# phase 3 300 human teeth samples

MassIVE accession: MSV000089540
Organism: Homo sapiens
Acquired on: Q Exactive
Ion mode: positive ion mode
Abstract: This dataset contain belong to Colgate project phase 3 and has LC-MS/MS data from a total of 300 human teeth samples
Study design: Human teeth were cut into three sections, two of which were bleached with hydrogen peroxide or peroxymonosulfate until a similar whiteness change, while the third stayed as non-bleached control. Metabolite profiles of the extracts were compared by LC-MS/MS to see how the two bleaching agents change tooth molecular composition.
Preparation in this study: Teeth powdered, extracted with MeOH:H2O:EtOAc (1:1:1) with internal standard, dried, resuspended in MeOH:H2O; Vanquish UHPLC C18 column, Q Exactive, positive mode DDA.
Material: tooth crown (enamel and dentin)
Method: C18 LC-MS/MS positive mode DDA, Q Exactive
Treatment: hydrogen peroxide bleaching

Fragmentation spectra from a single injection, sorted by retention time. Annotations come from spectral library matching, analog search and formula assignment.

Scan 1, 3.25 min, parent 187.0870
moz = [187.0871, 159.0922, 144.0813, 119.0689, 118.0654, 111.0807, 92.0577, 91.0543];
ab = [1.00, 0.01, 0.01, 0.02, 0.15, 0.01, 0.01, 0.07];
annotation = ["C11H11N2O+ (precursor)", "C10H11N2+ (CO lost)", "C10H10N+ (HNCO lost)", "", "C8H8N+ (C3H3NO lost)", "", "", "C7H7+ (C4H4N2O lost)"]
Result: The ion is C11H11N2O+. Confidence 1.00.

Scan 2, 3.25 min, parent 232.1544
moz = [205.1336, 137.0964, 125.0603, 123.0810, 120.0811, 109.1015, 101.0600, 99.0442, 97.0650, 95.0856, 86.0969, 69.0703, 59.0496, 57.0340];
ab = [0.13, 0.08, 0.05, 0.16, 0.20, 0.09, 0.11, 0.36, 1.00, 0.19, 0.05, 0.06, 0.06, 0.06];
annotation = ["", "C9H13O+ (C2H9NO3 lost)", "C7H9O2+", "C8H11O+", "", "C8H13+", "C5H9O2+", "C5H7O2+", "C6H9O+", "C7H11+", "", "C5H9+", "C3H7O+", "C3H5O+"]
Result: The ion is C11H22NO4+. Confidence 1.00.

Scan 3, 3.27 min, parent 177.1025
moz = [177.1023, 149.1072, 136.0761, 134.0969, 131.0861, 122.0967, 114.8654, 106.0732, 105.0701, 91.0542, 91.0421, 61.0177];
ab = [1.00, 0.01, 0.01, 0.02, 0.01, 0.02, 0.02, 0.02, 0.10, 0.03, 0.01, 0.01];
annotation = ["C10H13N2O+ (precursor)", "C9H13N2+ (CO lost)", "C8H10NO+ (C2H3N lost)", "C9H12N+ (HNCO lost)", "", "C8H12N+ (C2HNO lost)", "", "", "C8H9+ (C2H4N2O lost)", "C7H7+ (C3H6N2O lost)", "C6H5N+•", ""]
Result: The ion is C10H13N2O+. Confidence 0.99.

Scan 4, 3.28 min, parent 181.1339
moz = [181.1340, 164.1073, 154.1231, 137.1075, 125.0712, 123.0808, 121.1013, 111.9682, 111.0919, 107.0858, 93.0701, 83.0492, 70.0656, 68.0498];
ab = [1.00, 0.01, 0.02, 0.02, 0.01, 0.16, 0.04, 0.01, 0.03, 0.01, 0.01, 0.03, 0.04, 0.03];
annotation = ["C10H17N2O+ (precursor)", "C10H14NO+ (NH3 lost)", "C9H16NO+ (HCN lost)", "C8H13N2+ (C2H4O lost)", "C6H9N2O+ (C4H8 lost)", "C8H11O+ (C2H6N2 lost)", "C9H13+ (CH4N2O lost)", "", "C6H11N2+ (C4H6O lost)", "C8H11+ (C2H6N2O lost)", "C7H9+ (C3H8N2O lost)", "C5H7O+ (C5H10N2 lost)", "C4H8N+", "C4H6N+"]
Result: The ion is C10H17N2O+. Confidence 0.98.

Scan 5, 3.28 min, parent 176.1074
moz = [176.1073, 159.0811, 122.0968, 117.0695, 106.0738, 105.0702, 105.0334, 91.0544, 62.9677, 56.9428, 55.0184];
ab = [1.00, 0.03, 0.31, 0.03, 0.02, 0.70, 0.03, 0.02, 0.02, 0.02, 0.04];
annotation = ["C11H14NO+ (precursor)", "C11H11O+ (NH3 lost)", "C8H12N+ (C3H2O lost)", "C9H9+ (C2H5NO lost)", "", "C8H9+ (C3H5NO lost)", "", "", "", "", "C3H3O+"]
Result: The ion is C11H14NO+. Confidence 1.00.

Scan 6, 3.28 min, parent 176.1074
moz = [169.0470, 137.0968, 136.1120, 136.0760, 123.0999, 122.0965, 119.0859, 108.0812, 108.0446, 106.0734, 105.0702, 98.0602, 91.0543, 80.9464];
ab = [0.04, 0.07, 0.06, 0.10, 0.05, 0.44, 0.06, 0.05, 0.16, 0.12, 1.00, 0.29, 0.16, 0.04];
annotation = ["", "C9H13O+ (C2HN lost)", "", "C8H10NO+ (C3H4 lost)", "", "C8H12N+ (C3H2O lost)", "C9H11+ (C2H3NO lost)", "C7H10N+ (C4H4O lost)", "C6H6NO+ (C5H8 lost)", "", "C8H9+ (C3H5NO lost)", "C5H8NO+ (C6H6 lost)", "C7H7+ (C4H7NO lost)", ""]
Result: The ion is C11H14NO+. Confidence 1.00.

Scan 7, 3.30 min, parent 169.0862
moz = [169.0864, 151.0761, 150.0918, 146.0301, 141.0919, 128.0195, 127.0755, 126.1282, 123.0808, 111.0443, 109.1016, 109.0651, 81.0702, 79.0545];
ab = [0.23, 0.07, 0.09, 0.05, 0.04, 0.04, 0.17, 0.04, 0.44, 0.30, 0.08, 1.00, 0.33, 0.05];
annotation = ["C9H13O3+ (precursor)", "C9H11O2+ (H2O lost)", "", "", "C8H13O2+ (CO lost)", "", "C7H11O2+ (C2H2O lost)", "", "C8H11O+ (CH2O2 lost)", "C6H7O2+ (C3H6O lost)", "", "C7H9O+ (C2H4O2 lost)", "C6H9+ (C3H4O3 lost)", "C6H7+ (C3H6O3 lost)"]
Result: The ion is C9H13O3+. Confidence 1.00.

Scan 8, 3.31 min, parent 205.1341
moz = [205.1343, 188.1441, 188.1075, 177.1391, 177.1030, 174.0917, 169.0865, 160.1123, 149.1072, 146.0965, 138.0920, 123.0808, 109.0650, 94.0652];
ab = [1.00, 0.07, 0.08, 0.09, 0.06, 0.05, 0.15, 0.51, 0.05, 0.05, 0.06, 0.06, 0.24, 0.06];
annotation = ["C12H17N2O+ (precursor)", "", "C12H14NO+ (NH3 lost)", "C11H17N2+ (CO lost)", "C10H13N2O+ (C2H4 lost)", "C11H12NO+ (CH5N lost)", "", "C11H14N+ (CH3NO lost)", "C9H13N2+ (C3H4O lost)", "C10H12N+ (C2H5NO lost)", "C8H12NO+ (C4H5N lost)", "C8H11O+ (C4H6N2 lost)", "C7H9O+ (C5H8N2 lost)", "C6H8N+"]
Result: The ion is C12H17N2O+. Confidence 0.97.

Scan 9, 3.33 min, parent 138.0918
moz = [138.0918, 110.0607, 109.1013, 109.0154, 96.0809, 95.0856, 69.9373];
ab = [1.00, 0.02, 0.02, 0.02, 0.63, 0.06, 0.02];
annotation = ["C8H12NO+ (precursor)", "", "", "", "C6H10N+ (C2H2O lost)", "C7H11+ (HNCO lost)", ""]
Result: C8H12NO+; most likely C8H11NO as [M+H]+. No structure assigned. Confidence 0.99.
Candidates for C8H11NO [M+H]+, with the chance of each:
- 2-Acetyl-1-ethylpyrrole, CCn1cccc1C(C)=O (0.28)
- not listed (0.72)

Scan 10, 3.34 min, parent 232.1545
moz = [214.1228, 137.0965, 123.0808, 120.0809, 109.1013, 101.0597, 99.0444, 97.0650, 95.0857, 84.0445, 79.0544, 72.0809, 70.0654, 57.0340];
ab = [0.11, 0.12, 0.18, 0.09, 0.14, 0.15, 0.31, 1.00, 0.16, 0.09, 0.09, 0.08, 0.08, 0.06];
annotation = ["", "C9H13O+ (C2H9NO3 lost)", "C8H11O+", "", "C8H13+", "C5H9O2+", "C5H7O2+", "C6H9O+", "C7H11+", "", "C6H7+", "", "", "C3H5O+"]
Result: C11H22NO4+; most likely C11H18O4 as [M+NH4]+. No structure assigned. Confidence 0.95.

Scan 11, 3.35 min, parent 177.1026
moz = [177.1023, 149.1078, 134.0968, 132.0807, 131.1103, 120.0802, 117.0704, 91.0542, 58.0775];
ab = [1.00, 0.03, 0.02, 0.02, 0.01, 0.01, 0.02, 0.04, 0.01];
annotation = ["C10H13N2O+ (precursor)", "C9H13N2+ (CO lost)", "C9H12N+ (HNCO lost)", "C9H10N+ (CH3NO lost)", "", "C8H10N+ (C2H3NO lost)", "C9H9+ (CH4N2O lost)", "C7H7+ (C3H6N2O lost)", ""]
Result: C10H13N2O+; most likely C10H12N2O as [M+H]+. No structure assigned. Confidence 1.00.

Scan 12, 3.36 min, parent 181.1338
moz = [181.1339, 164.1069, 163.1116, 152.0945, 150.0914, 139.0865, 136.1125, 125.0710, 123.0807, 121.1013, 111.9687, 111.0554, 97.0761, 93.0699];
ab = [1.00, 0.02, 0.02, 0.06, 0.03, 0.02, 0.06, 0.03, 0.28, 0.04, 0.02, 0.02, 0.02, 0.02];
annotation = ["C10H17N2O+ (precursor)", "C10H14NO+ (NH3 lost)", "", "C8H12N2O+•", "C9H12NO+ (CH5N lost)", "C7H11N2O+ (C3H6 lost)", "C9H14N+ (CH3NO lost)", "C6H9N2O+ (C4H8 lost)", "C8H11O+ (C2H6N2 lost)", "C9H13+ (CH4N2O lost)", "", "C5H7N2O+ (C5H10 lost)", "C5H9N2+ (C5H8O lost)", "C7H9+ (C3H8N2O lost)"]
Result: The ion is C10H17N2O+. Confidence 1.00.

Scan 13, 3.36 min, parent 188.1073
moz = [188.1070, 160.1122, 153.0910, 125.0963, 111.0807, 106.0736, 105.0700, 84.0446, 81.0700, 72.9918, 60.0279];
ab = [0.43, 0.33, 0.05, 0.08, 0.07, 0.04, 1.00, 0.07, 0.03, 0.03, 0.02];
annotation = ["C12H14NO+ (precursor)", "C11H14N+ (CO lost)", "", "", "C7H11O+ (C5H3N lost)", "", "C8H9+ (C4H5NO lost)", "C4H6NO+", "", "", ""]
Result: The ion is C12H14NO+. Confidence 0.97.

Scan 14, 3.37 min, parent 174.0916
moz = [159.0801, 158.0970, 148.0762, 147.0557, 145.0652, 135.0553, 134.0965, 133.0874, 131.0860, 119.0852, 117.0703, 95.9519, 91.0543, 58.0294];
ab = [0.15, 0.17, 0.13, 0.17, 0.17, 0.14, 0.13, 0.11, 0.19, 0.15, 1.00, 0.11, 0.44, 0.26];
annotation = ["", "", "C9H10NO+ (C2H2 lost)", "", "C10H9O+ (CH3N lost)", "", "", "", "C10H11+ (HNCO lost)", "C9H11+ (C2HNO lost)", "C9H9+ (C2H3NO lost)", "", "C7H7+ (C4H5NO lost)", "C2H4NO+"]
Result: The ion is C11H12NO+. Confidence 0.99.

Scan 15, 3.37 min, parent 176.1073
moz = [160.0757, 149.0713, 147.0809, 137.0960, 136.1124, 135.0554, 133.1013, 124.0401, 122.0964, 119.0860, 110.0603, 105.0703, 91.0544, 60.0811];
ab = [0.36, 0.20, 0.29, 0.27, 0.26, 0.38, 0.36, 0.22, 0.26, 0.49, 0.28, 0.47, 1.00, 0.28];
annotation = ["C10H10NO+ (CH4 lost)", "", "C10H11O+ (CH3N lost)", "C9H13O+ (C2HN lost)", "", "", "C10H13+ (HNCO lost)", "", "C8H12N+ (C3H2O lost)", "C9H11+ (C2H3NO lost)", "C6H8NO+ (C5H6 lost)", "C8H9+ (C3H5NO lost)", "C7H7+ (C4H7NO lost)", "C3H10N+"]
Result: The ion is C11H14NO+. Confidence 0.98.

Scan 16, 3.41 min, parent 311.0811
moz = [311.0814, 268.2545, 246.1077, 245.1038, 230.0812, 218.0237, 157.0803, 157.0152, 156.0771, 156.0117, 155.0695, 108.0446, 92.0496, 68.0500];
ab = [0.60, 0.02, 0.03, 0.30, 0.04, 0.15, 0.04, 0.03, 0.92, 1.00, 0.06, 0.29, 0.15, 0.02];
annotation = ["C12H15N4O4S+ (precursor)", "", "", "C12H13N4O2+ (H2O2S lost)", "", "C6H8N3O4S+ (C6H7N lost)", "", "", "C6H10N3O2+", "C6H6NO2S+", "", "C6H6NO+", "C6H6N+", ""]
Result: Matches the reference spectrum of Sulfadimethoxine. Formula C12H14N4O4S, ion [M+H]+, structure COc1cc(NS(=O)(=O)c2ccc(N)cc2)nc(OC)n1. The isomer Sulfadoxine (COc1ncnc(NS(=O)(=O)c2ccc(N)cc2)c1OC) fits about as well.

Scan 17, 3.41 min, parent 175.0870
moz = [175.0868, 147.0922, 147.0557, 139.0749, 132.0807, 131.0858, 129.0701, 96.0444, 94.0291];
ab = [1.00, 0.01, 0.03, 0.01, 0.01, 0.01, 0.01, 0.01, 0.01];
annotation = ["C10H11N2O+ (precursor)", "C9H11N2+ (CO lost)", "C8H7N2O+ (C2H4 lost)", "", "C9H10N+ (HNCO lost)", "", "", "C5H6NO+ (C5H5N lost)", "C5H4NO+ (C5H7N lost)"]
Result: The ion is C10H11N2O+. Confidence 0.96.
Candidates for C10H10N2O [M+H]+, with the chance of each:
- 1,3-diazatricyclo[6.3.1.04,12]dodeca-4,6,8(12)-trien-2-one, O=c1[nH]c2cccc3c2n1CCC3 (0.11)
- 1,7-diazatricyclo[7.3.0.03,7]dodeca-3,5,8-trien-2-one, O=c1c2cccn2cc2n1CCC2 (0.06)
- not listed (0.83)

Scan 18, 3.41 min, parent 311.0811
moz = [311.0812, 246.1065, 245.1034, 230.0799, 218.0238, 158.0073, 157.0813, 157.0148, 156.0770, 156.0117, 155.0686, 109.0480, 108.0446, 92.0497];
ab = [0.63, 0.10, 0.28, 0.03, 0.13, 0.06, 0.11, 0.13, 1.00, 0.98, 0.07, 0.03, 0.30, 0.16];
annotation = ["C12H15N4O4S+ (precursor)", "", "C12H13N4O2+ (H2O2S lost)", "", "C6H8N3O4S+ (C6H7N lost)", "", "", "", "C6H10N3O2+", "C6H6NO2S+", "", "", "C6H6NO+", "C6H6N+"]
Result: Neutral formula C12H14N4O4S ([M+H]+); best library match Sulfadimethoxine, SMILES c1cc(N)ccc1S(=O)(=O)Nc1cc(OC)nc(OC)n1. The isomer Sulfadoxine (COc1ncnc(NS(=O)(=O)c2ccc(N)cc2)c1OC) fits about as well.

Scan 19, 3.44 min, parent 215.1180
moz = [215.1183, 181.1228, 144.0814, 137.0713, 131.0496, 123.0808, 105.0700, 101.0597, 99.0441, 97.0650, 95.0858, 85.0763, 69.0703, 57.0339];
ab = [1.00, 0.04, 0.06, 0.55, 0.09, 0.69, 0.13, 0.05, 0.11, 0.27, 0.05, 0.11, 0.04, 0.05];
annotation = ["C13H15N2O+ (precursor)", "", "C10H10N+ (C3H5NO lost)", "C7H9N2O+ (C6H6 lost)", "C9H7O+ (C4H8N2 lost)", "C8H11O+ (C5H4N2 lost)", "C8H9+", "", "", "C6H9O+", "C7H11+", "C4H9N2+", "C5H9+", "C3H5O+"]
Result: The ion is C13H15N2O+. Confidence 0.97.

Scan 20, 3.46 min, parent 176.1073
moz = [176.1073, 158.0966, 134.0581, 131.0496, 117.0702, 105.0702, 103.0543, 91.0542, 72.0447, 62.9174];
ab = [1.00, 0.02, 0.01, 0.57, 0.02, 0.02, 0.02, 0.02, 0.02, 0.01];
annotation = ["C11H14NO+ (precursor)", "C11H12N+ (H2O lost)", "", "C9H7O+ (C2H7N lost)", "", "", "", "", "", ""]
Result: The ion is C11H14NO+. Confidence 1.00.
